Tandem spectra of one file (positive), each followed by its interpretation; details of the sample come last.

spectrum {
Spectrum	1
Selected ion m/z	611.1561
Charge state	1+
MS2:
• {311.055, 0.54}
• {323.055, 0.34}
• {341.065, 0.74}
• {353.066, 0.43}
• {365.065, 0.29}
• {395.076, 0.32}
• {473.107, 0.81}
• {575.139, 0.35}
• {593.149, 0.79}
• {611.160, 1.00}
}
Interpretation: Level 3: C27H30O16 | [M+H]+ | Luteolin 6-C-glucoside 8-C-arabinoside or isomer | O=c1cc(-c2ccc(O)c(O)c2)oc2c(C3OC(CO)C(O)C(O)C3O)c(O)c(C3OC(CO)C(O)C(O)C3O)c(O)c12. Observed at 1.7 min.
Peaks:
611.160 = C27H31O16+ (precursor)
593.149 = C27H29O15+
473.107 = C23H21O11+
353.066 = C19H13O7+
341.065 = C18H13O7+
323.055 = C18H11O6+

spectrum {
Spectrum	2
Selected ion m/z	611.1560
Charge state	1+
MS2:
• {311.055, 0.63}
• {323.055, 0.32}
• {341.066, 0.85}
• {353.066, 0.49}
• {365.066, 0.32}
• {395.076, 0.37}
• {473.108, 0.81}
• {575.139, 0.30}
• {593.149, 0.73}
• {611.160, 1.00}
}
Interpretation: Tentative: Luteolin 6-C-glucoside 8-C-arabinoside (C27H30O16, [M+H]+), O=c1cc(-c2ccc(O)c(O)c2)oc2c(C3OC(CO)C(O)C(O)C3O)c(O)c(C3OC(CO)C(O)C(O)C3O)c(O)c12, or a close isomer. Observed at 1.7 min.
Peaks:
611.160 = C27H31O16+ (precursor)
593.149 = C27H29O15+
473.108 = C23H21O11+
353.066 = C19H13O7+
341.066 = C18H13O7+
323.055 = C18H11O6+

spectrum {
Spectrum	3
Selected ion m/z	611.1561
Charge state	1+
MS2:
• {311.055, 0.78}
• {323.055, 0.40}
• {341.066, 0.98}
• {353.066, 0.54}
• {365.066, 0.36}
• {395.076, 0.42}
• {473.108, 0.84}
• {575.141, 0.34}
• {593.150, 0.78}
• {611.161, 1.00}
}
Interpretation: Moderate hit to Luteolin 6-C-glucoside 8-C-arabinoside, OC1C(O)C(CO)OC(c2c(O)c(C3OC(CO)C(O)C(O)C3O)c3oc(-c4ccc(O)c(O)c4)cc(=O)c3c2O)C1O; C27H30O16 as [M+H]+. The formula is firmer than the structure. Observed at 1.8 min.
Peaks:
611.161 = C27H31O16+ (precursor)
593.150 = C27H29O15+
575.141 = C27H27O14+
473.108 = C23H21O11+
353.066 = C19H13O7+
341.066 = C18H13O7+
323.055 = C18H11O6+

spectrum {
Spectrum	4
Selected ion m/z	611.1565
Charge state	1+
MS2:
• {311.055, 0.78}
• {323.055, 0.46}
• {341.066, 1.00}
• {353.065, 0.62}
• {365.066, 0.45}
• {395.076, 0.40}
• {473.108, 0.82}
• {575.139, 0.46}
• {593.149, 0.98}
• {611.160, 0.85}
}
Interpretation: C27H30O16, [M+H]+: Luteolin 6-C-glucoside 8-C-arabinoside or an isomer (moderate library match). C1(O)C(CO)OC(c2c(O)c(C3OC(CO)C(O)C(O)C3O)c3oc(-c4ccc(O)c(O)c4)cc(=O)c3c2O)C(O)C1O. Observed at 1.9 min.
Peaks:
611.160 = C27H31O16+ (precursor)
593.149 = C27H29O15+
473.108 = C23H21O11+
353.065 = C19H13O7+
341.066 = C18H13O7+
323.055 = C18H11O6+

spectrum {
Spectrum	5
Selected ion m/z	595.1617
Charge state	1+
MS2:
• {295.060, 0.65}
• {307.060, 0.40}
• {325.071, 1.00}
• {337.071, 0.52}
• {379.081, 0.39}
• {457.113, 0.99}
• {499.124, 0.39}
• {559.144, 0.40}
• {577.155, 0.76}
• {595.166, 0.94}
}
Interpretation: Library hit: Vicenin 2; C27H30O15; [M+H]+; O=c1cc(-c2ccc(O)cc2)oc2c(C3OC(CO)C(O)C(O)C3O)c(O)c(C3OC(CO)C(O)C(O)C3O)c(O)c12. The spectrum does not separate it from 5,7-dihydroxy-3-(4-hydroxyphenyl)-6,8-bis[3,4,5-trihydroxy-6-(hydroxymethyl)oxan-2-yl]chromen-4-one (O=c1c(-c2ccc(O)cc2)coc2c(C3OC(CO)C(O)C(O)C3O)c(O)c(C3OC(CO)C(O)C(O)C3O)c(O)c12). Observed at 1.9 min.
Peaks:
595.166 = C27H31O15+ (precursor)
577.155 = C27H29O14+
559.144 = C27H27O13+
499.124 = C25H23O11+
457.113 = C23H21O10+
337.071 = C19H13O6+
325.071 = C18H13O6+
307.060 = C18H11O5+
295.060 = C17H11O5+

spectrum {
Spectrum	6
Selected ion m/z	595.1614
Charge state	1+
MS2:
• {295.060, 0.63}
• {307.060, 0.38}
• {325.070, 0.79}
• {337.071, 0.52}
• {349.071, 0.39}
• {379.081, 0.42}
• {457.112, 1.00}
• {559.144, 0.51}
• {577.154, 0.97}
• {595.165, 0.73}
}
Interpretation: Level 2: Vicenin 2 | C27H30O15 | [M+H]+ | O=c1cc(-c2ccc(O)cc2)oc2c(C3OC(CO)C(O)C(O)C3O)c(O)c(C3OC(CO)C(O)C(O)C3O)c(O)c12. Observed at 2.0 min.
Peaks:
595.165 = C27H31O15+ (precursor)
577.154 = C27H29O14+
559.144 = C27H27O13+
457.112 = C23H21O10+
337.071 = C19H13O6+
325.070 = C18H13O6+
307.060 = C18H11O5+
295.060 = C17H11O5+

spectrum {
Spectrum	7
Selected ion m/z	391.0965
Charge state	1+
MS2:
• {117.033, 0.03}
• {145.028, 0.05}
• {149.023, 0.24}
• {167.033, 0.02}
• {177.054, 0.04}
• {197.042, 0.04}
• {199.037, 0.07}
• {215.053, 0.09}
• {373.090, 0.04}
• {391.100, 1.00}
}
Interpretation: Formula C17H20O9, ion [M+Na]+. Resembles 3-O-Feruloylquinic acid (COc1cc(C=CC(=O)OC2CC(O)(C(=O)O)CC(O)C2O)ccc1O) but not peak for peak; possibly an isomer. Observed at 2.1 min.
Peaks:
391.100 = C17H20NaO9+ (precursor)
373.090 = C17H18NaO8+
215.053 = C7H12NaO6+
199.037 = C10H8NaO3+
197.042 = C7H10NaO5+
177.054 = C10H9O3+
149.023 = C8H5O3+
145.028 = C9H5O2+

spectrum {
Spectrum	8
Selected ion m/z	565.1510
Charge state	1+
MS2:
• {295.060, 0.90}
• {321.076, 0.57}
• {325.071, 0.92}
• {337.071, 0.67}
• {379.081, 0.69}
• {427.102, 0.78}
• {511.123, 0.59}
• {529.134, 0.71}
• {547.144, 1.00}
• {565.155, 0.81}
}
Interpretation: [M+H]+ of C26H28O14: Schaftoside, O=c1cc(-c2ccc(O)cc2)oc2c(C3OCC(O)C(O)C3O)c(O)c(C3OC(CO)C(O)C(O)C3O)c(O)c12, or an isomer much like it. Observed at 2.2 min.
Peaks:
565.155 = C26H29O14+ (precursor)
547.144 = C26H27O13+
529.134 = C26H25O12+
511.123 = C26H23O11+
427.102 = C22H19O9+
337.071 = C19H13O6+
325.071 = C18H13O6+
321.076 = C19H13O5+
295.060 = C17H11O5+
Chance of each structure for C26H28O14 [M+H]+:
Schaftoside, O=c1cc(-c2ccc(O)cc2)oc2c(C3OCC(O)C(O)C3O)c(O)c(C3OC(CO)C(O)C(O)C3O)c(O)c12: 8%
Isoschaftoside, O=c1cc(-c2ccc(O)cc2)oc2c(C3OC(CO)C(O)C(O)C3O)c(O)c(C3OCC(O)C(O)C3O)c(O)c12: 4%
Apigenin 6-C-glucoside 8-C-arabinoside, O=c1cc(-c2ccc(O)cc2)oc2c(C3OC(CO)C(O)C3O)c(O)c(C3OC(CO)C(O)C(O)C3O)c(O)c12: 4%
none of these: 84%

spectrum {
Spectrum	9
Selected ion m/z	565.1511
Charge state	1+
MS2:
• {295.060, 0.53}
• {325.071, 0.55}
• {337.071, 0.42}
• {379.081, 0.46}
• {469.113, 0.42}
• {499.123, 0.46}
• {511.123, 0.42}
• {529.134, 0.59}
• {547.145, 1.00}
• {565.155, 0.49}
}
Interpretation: [M+H]+ of C26H28O14: Schaftoside, O=c1cc(-c2ccc(O)cc2)oc2c(C3OCC(O)C(O)C3O)c(O)c(C3OC(CO)C(O)C(O)C3O)c(O)c12, or an isomer much like it. Observed at 2.2 min.
Peaks:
565.155 = C26H29O14+ (precursor)
547.145 = C26H27O13+
529.134 = C26H25O12+
511.123 = C26H23O11+
499.123 = C25H23O11+
469.113 = C24H21O10+
337.071 = C19H13O6+
325.071 = C18H13O6+
295.060 = C17H11O5+
Chance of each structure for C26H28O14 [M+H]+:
Schaftoside, O=c1cc(-c2ccc(O)cc2)oc2c(C3OCC(O)C(O)C3O)c(O)c(C3OC(CO)C(O)C(O)C3O)c(O)c12: 8%
Isoschaftoside, O=c1cc(-c2ccc(O)cc2)oc2c(C3OC(CO)C(O)C(O)C3O)c(O)c(C3OCC(O)C(O)C3O)c(O)c12: 4%
Apigenin 6-C-glucoside 8-C-arabinoside, O=c1cc(-c2ccc(O)cc2)oc2c(C3OC(CO)C(O)C3O)c(O)c(C3OC(CO)C(O)C(O)C3O)c(O)c12: 4%
none of these: 84%

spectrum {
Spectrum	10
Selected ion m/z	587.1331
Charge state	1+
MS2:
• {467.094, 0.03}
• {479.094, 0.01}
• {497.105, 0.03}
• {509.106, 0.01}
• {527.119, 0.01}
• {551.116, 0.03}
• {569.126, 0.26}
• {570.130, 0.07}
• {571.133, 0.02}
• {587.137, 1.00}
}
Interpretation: Ion formula C26H28NaO14+; adduct and structure open. Observed at 2.2 min.
Peaks:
587.137 = C26H28NaO14+ (precursor)
569.126 = C26H26NaO13+

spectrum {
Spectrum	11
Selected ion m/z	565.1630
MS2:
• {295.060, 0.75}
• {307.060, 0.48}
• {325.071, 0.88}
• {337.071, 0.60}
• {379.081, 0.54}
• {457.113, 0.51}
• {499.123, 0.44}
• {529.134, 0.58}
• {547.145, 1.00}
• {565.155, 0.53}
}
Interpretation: No confident match or formula. Observed at 2.4 min.

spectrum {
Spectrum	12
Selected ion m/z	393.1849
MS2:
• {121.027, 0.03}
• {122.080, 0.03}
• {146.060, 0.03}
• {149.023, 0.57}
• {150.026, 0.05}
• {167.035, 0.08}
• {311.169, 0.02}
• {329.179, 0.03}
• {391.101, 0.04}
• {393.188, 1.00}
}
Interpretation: No annotation. Observed at 2.7 min.

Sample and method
Sample origin: Doronicum excebrum
Mass spectrometer: maXis
Preparation in this study: Freeze-dried plant material extracted with methanol three times; analysed on a maXis qTOF mass spectrometer.
Extract: methanol
Method: maXis qTOF
Material: aerial parts
Project: Doronicum excebrum aerial and root extracts
